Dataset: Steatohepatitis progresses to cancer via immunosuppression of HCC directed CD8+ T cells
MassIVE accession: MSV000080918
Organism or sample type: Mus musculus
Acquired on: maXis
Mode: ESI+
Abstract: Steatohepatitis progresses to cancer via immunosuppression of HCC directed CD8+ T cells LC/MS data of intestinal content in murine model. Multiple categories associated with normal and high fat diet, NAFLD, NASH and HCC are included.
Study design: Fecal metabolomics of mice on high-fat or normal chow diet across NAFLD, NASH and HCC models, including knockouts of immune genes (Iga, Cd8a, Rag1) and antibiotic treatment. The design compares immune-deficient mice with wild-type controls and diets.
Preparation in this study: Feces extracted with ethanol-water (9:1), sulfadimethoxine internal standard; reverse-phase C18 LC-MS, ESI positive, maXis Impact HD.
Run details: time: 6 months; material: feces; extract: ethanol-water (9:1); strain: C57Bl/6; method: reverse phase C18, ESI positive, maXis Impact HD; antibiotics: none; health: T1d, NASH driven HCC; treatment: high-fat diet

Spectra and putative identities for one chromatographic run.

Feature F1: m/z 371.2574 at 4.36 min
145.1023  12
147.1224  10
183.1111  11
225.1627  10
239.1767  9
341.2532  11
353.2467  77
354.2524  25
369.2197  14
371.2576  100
The ion is C24H35O3+. May be an in-source fragment. (p = 0.98).
Peaks:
- 371.2576 = C24H35O3+ precursor
- 353.2467 = C24H33O2+
- 225.1627 = C17H21+

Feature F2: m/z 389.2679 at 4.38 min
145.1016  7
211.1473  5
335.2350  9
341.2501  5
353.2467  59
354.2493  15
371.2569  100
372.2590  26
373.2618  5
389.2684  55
The ion is C24H37O4+. Likely class: Steroids and steroid derivatives. (p = 1.00).
Peaks:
- 389.2684 = C24H37O4+ precursor
- 371.2569 = C24H35O3+
- 353.2467 = C24H33O2+
- 335.2350 = C24H31O+
- 211.1473 = C16H19+
- 145.1016 = C11H13+
Structure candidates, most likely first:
- 3beta-Hydroxy-11-oxo-5beta-chol-8-en-24-oic Acid, CC(CCC(=O)O)C1CCC2C3=C(C(=O)CC21C)C1(C)CCC(O)CC1CC3 as [M+H]+ (4%)
- 3,12-Diketocholanic acid, CC(CCC(=O)O)C1CCC2C3CCC4CC(=O)CCC4(C)C3CC(=O)C12C as [M+H]+ (4%)
- 3beta,7alpha,12alpha-Trihydroxychol-5-en-24-oic Acid, CC(CCC(=O)O)C1CCC2C3C(O)C=C4CC(O)CCC4(C)C3CC(O)C12C as [M+H-H2O]+ (3%)
- none of these (89%)

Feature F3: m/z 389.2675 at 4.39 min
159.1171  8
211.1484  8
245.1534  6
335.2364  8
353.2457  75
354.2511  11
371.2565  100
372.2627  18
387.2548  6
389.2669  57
The ion is C24H37O4+. Likely class: Steroids and steroid derivatives. (p = 1.00).
Peaks:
- 389.2669 = C24H37O4+ precursor
- 371.2565 = C24H35O3+
- 353.2457 = C24H33O2+
- 335.2364 = C24H31O+
- 245.1534 = C16H21O2+
- 211.1484 = C16H19+
- 159.1171 = C12H15+

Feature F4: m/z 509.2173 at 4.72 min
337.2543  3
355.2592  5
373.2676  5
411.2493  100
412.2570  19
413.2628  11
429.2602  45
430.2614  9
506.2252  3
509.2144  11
Likely formula C24H38O8S ([M+Na]+, ion C24H38NaO8S+). Likely class: Steroids and steroid derivatives. (p = 0.96).
Peaks:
- 509.2144 = C24H38NaO8S+ precursor
- 429.2602 = C24H38NaO5+
- 412.2570 = C24H37NaO4+•
- 411.2493 = C24H36NaO4+
- 355.2592 = C22H36NaO2+
Structure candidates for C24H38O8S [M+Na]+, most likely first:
- CC(CCC(=O)O)C1CCC2C3C(O)CC4CC(OS(=O)(=O)O)CCC4(C)C3CC(=O)C12C (in silico) (13%)
- CC(CCC(=O)O)C1CCC2C3C(OS(=O)(=O)O)CC4CC(=O)CCC4(C)C3CC(O)C12C (13%)
- CC(CCC(=O)O)C1CCC2C3C(=O)CC4CC(O)CCC4(C)C3CC(OS(=O)(=O)O)C12C (in silico) (3%)
- none of these (71%)

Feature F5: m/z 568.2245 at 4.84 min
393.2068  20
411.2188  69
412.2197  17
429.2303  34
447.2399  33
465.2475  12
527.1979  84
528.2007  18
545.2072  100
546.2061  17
Unknown.

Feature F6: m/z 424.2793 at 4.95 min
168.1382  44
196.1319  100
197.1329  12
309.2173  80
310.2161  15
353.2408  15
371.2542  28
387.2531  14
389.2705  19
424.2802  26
Likely formula C22H37N3O5 ([M+H]+, ion C22H38N3O5+). (p = 0.95).
Peaks:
- 424.2802 = C22H38N3O5+ precursor
- 371.2542 = C19H35N2O5+
- 310.2161 = C21H28NO+
- 309.2173 = C17H29N2O3+
- 196.1319 = C11H18NO2+
- 168.1382 = C10H18NO+

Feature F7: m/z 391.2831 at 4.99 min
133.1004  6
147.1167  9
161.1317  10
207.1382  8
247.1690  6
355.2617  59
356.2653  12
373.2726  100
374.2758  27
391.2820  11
The ion is C24H39O4+. Likely class: Steroids and steroid derivatives. (p = 1.00).
Peaks:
- 391.2820 = C24H39O4+ precursor
- 373.2726 = C24H37O3+
- 355.2617 = C24H35O2+
- 247.1690 = C16H23O2+
- 207.1382 = C13H19O2+
- 161.1317 = C12H17+
- 147.1167 = C11H15+
- 133.1004 = C10H13+

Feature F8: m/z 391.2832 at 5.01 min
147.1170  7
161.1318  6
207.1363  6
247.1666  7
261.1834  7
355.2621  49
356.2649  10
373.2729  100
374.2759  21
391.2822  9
The ion is C24H39O4+. Likely class: Steroids and steroid derivatives. (p = 1.00).
Peaks:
- 391.2822 = C24H39O4+ precursor
- 373.2729 = C24H37O3+
- 355.2621 = C24H35O2+
- 261.1834 = C17H25O2+
- 161.1318 = C12H17+
- 147.1170 = C11H15+

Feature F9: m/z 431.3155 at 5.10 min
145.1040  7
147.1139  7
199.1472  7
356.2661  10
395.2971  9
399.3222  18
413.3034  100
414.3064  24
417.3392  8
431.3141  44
The ion is C27H43O4+. (p = 0.97).
Peaks:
- 431.3141 = C27H43O4+ precursor
- 413.3034 = C27H41O3+
- 199.1472 = C15H19+

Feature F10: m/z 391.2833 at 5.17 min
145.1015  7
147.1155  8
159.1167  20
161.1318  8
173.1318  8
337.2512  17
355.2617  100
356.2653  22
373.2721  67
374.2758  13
The ion is C24H39O4+. (p = 1.00).
Peaks:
- 373.2721 = C24H37O3+
- 355.2617 = C24H35O2+
- 337.2512 = C24H33O+
- 173.1318 = C13H17+
- 161.1318 = C12H17+
- 159.1167 = C12H15+
- 147.1155 = C11H15+
- 145.1015 = C11H13+

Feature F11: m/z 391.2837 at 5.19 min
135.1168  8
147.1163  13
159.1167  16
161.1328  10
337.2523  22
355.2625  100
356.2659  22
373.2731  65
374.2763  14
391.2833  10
The ion is C24H39O4+. Likely class: Steroids and steroid derivatives. (p = 1.00).
Peaks:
- 391.2833 = C24H39O4+ precursor
- 373.2731 = C24H37O3+
- 355.2625 = C24H35O2+
- 337.2523 = C24H33O+
- 161.1328 = C12H17+
- 159.1167 = C12H15+
- 147.1163 = C11H15+
- 135.1168 = C10H15+

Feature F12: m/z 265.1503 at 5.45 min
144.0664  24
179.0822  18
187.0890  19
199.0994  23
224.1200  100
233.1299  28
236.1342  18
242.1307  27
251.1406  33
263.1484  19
Unknown.

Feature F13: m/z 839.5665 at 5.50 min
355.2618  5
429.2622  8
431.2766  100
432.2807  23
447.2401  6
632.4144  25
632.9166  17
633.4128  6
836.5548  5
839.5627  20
The ion is C48H80NaO10+. Likely class: Steroids and steroid derivatives. (p = 1.00).
Peaks:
- 839.5627 = C48H80NaO10+ precursor
- 633.4128 = C38H58NaO6+
- 355.2618 = C24H35O2+

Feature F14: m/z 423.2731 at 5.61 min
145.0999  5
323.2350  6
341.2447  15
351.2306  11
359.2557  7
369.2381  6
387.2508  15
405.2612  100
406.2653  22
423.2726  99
The ion is C24H39O6+. (p = 0.97).
Peaks:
- 423.2726 = C24H39O6+ precursor
- 405.2612 = C24H37O5+
- 387.2508 = C24H35O4+
- 359.2557 = C23H35O3+
- 351.2306 = C24H31O2+
- 323.2350 = C23H31O+
- 145.0999 = C11H13+

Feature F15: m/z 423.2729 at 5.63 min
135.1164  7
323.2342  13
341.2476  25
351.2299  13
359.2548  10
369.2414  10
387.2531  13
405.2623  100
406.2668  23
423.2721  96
The ion is C24H39O6+. (p = 0.97).
Peaks:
- 423.2721 = C24H39O6+ precursor
- 405.2623 = C24H37O5+
- 387.2531 = C24H35O4+
- 369.2414 = C24H33O3+
- 351.2299 = C24H31O2+
- 341.2476 = C23H33O2+
- 135.1164 = C10H15+

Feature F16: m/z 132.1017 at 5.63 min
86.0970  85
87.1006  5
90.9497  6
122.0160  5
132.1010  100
Likely formula C6H13NO2 ([M+H]+, ion C6H14NO2+). Likely class: Carboxylic acids and derivatives. (p = 0.94).
Peaks:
- 132.1010 = C6H14NO2+ precursor
- 86.0970 = C5H12N+
Structure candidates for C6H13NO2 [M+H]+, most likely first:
- Leucine, CC(C)CC(N)C(=O)O (45%)
- Isoleucine, CCC(C)C(N)C(=O)O (7%)
- none of these (48%)

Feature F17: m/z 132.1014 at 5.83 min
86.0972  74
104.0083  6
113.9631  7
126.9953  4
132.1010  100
Likely formula C6H13NO2 ([M+H]+, ion C6H14NO2+). Likely class: Carboxylic acids and derivatives. (p = 0.96).
Peaks:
- 132.1010 = C6H14NO2+ precursor
- 86.0972 = C5H12N+
Structure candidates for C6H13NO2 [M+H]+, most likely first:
- Isoleucine, CCC(C)C(N)C(=O)O (30%)
- Leucine, CC(C)CC(N)C(=O)O (5%)
- none of these (65%)

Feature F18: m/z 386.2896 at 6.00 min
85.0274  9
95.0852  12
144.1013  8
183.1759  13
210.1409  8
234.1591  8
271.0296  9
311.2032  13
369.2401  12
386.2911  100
acylcarnitine; CAR 14:1;O; C21H39NO5; [M+H]+.
Peaks:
- 386.2911 = C21H40NO5+ precursor
- 144.1013 = C7H14NO2+
- 95.0852 = C7H11+
- 85.0274 = C4H5O2+

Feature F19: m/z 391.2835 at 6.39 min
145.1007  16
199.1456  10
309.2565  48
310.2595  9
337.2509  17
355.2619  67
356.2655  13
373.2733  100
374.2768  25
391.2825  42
Formula C24H38O4, ion [M+H]+. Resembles 12-Ketolithocholic acid (CC(CCC(=O)O)C1CCC2C3CCC4CC(O)CCC4(C)C3CC(=O)C12C) but not peak for peak; possibly an isomer. (Lipids and lipid-like molecules > Steroids and steroid derivatives).
Peaks:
- 391.2825 = C24H39O4+ precursor
- 373.2733 = C24H37O3+
- 355.2619 = C24H35O2+
- 337.2509 = C24H33O+
- 309.2565 = C23H33+
- 145.1007 = C11H13+

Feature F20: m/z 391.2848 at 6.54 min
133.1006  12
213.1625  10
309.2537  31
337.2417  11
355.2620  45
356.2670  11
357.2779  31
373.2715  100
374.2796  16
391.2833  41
The ion is C24H39O4+. (p = 0.93).
Peaks:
- 391.2833 = C24H39O4+ precursor
- 374.2796 = C24H38O3+•
- 373.2715 = C24H37O3+
- 355.2620 = C24H35O2+
- 213.1625 = C16H21+
- 133.1006 = C10H13+

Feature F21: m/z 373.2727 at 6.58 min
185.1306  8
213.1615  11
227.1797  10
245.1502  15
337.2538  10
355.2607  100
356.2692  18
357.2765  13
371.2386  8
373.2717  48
The ion is C24H37O3+. Likely class: Steroids and steroid derivatives. (p = 1.00).
Peaks:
- 373.2717 = C24H37O3+ precursor
- 356.2692 = C24H36O2+•
- 355.2607 = C24H35O2+
- 227.1797 = C17H23+

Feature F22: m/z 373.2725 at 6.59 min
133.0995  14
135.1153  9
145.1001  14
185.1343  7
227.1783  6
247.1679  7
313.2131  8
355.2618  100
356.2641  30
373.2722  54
The ion is C24H37O3+. (p = 1.00).
Peaks:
- 373.2722 = C24H37O3+ precursor
- 355.2618 = C24H35O2+
- 247.1679 = C16H23O2+
- 227.1783 = C17H23+
- 145.1001 = C11H13+

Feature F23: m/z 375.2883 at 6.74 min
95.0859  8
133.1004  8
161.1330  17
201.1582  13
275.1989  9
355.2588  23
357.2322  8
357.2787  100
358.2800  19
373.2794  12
The ion is C24H39O3+. Likely class: Steroids and steroid derivatives. (p = 1.00).
Peaks:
- 357.2787 = C24H37O2+
- 275.1989 = C18H27O2+
- 161.1330 = C12H17+
- 133.1004 = C10H13+
- 95.0859 = C7H11+

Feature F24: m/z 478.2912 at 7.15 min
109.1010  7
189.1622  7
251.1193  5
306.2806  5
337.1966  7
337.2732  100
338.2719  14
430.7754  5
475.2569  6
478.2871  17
Level 3: LPE 18:2 | C23H44NO7P | [M+H]+.
Peaks:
- 478.2871 = C23H45NO7P+ precursor
- 337.2732 = C21H37O3+
- 109.1010 = C8H13+

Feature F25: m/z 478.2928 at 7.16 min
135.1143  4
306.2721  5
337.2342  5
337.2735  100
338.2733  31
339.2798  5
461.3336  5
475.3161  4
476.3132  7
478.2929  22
Fragments are those of a lysophosphatidylethanolamine. Mass fits LPE 18:2, C23H44NO7P, as [M+H]+.
Peaks:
- 478.2929 = C23H45NO7P+ precursor
- 337.2735 = C21H37O3+

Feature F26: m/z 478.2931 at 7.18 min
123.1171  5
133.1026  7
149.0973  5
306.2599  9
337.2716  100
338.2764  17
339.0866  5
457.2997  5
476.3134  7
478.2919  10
[M+H]+ of LPE 18:2, C23H44NO7P (rule-based lipid annotation). The chain is known only by its carbons and double bonds.
Peaks:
- 478.2919 = C23H45NO7P+ precursor
- 337.2716 = C21H37O3+
- 123.1171 = C9H15+

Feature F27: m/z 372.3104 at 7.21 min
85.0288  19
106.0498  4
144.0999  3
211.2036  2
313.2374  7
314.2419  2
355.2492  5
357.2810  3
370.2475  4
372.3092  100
The ion is C21H42NO4+. Likely class: Fatty Acyls. (p = 0.97).
Peaks:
- 372.3092 = C21H42NO4+ precursor
- 313.2374 = C18H33O4+
- 106.0498 = C3H8NO3+
- 85.0288 = C4H5O2+

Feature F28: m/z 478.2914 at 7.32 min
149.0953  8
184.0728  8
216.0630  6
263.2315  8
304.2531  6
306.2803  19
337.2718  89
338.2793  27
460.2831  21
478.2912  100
The ion is C23H45NO7P+. Likely class: Glycerophospholipids. (p = 0.98).
Peaks:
- 478.2912 = C23H45NO7P+ precursor
- 460.2831 = C23H43NO6P+
- 337.2718 = C21H37O3+
- 216.0630 = C5H15NO6P+
- 184.0728 = C5H15NO4P+
- 149.0953 = C10H13O+

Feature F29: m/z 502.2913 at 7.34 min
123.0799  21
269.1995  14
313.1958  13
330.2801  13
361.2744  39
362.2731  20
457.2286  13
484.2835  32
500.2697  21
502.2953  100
Level 3: LPE 20:4 | C25H44NO7P | [M+H]+.
Peaks:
- 502.2953 = C25H45NO7P+ precursor
- 361.2744 = C23H37O3+
- 123.0799 = C8H11O+

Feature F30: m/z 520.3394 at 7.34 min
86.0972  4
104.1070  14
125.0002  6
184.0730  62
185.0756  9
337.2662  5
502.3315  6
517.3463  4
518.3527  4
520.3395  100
Fragments are those of a lysophosphatidylcholine. Mass fits LPC 18:2, C26H50NO7P, as [M+H]+. Double-bond position and branching are not determined.
Peaks:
- 520.3395 = C26H51NO7P+ precursor
- 184.0730 = C5H15NO4P+
- 125.0002 = C2H6O4P+
- 104.1070 = C5H14NO+
- 86.0972 = C5H12N+

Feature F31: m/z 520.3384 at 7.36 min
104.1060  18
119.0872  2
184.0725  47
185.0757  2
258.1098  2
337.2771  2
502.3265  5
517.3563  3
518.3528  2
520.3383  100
lysophosphatidylcholine; LPC 18:2; C26H50NO7P; [M+H]+. Double-bond position and branching are not determined.
Peaks:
- 520.3383 = C26H51NO7P+ precursor
- 502.3265 = C26H49NO6P+
- 184.0725 = C5H15NO4P+
- 104.1060 = C5H14NO+

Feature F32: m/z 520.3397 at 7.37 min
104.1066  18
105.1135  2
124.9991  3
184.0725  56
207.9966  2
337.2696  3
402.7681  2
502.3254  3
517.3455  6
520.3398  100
Level 3: LPC 18:2 | C26H50NO7P | [M+H]+.
Peaks:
- 520.3398 = C26H51NO7P+ precursor
- 184.0725 = C5H15NO4P+
- 124.9991 = C2H6O4P+
- 104.1066 = C5H14NO+

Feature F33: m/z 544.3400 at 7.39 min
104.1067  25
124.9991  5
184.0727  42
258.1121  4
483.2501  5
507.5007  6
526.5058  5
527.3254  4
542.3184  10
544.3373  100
[M+H]+ of LPC 20:4, C28H50NO7P (rule-based lipid annotation).
Peaks:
- 544.3373 = C28H51NO7P+ precursor
- 258.1121 = C15H16NO3+
- 184.0727 = C5H15NO4P+
- 124.9991 = C2H6O4P+
- 104.1067 = C5H14NO+

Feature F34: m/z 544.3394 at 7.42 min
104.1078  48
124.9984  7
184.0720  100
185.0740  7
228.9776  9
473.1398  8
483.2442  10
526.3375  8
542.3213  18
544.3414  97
Level 3: LPC 20:4 | C28H50NO7P | [M+H]+. The chain is known only by its carbons and double bonds.
Peaks:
- 544.3414 = C28H51NO7P+ precursor
- 184.0720 = C5H15NO4P+

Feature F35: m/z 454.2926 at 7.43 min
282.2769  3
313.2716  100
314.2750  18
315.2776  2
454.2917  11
Level 3: LPE 16:0 | C21H44NO7P | [M+H]+.
Peaks:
- 454.2917 = C21H45NO7P+ precursor
- 313.2716 = C19H37O3+

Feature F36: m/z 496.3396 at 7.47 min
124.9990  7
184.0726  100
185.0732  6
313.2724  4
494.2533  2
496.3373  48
The ion is C24H51NO7P+. (p = 0.99).
Peaks:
- 496.3373 = C24H51NO7P+ precursor
- 184.0726 = C5H15NO4P+
- 124.9990 = C2H6O4P+

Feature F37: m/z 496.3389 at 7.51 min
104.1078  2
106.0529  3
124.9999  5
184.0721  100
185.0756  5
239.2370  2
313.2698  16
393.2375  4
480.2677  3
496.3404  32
Fragments are those of a lysophosphatidylcholine. Mass fits LPC 16:0, C24H50NO7P, as [M+H]+.
Peaks:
- 496.3404 = C24H51NO7P+ precursor
- 184.0721 = C5H15NO4P+
- 124.9999 = C2H6O4P+

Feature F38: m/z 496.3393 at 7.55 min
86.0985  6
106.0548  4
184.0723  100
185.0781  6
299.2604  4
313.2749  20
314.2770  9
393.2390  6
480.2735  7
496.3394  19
The ion is C24H51NO7P+. Likely class: Glycerophospholipids. (p = 1.00).
Peaks:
- 496.3394 = C24H51NO7P+ precursor
- 393.2390 = C19H38O6P+
- 313.2749 = C22H35N+•
- 184.0723 = C5H15NO4P+
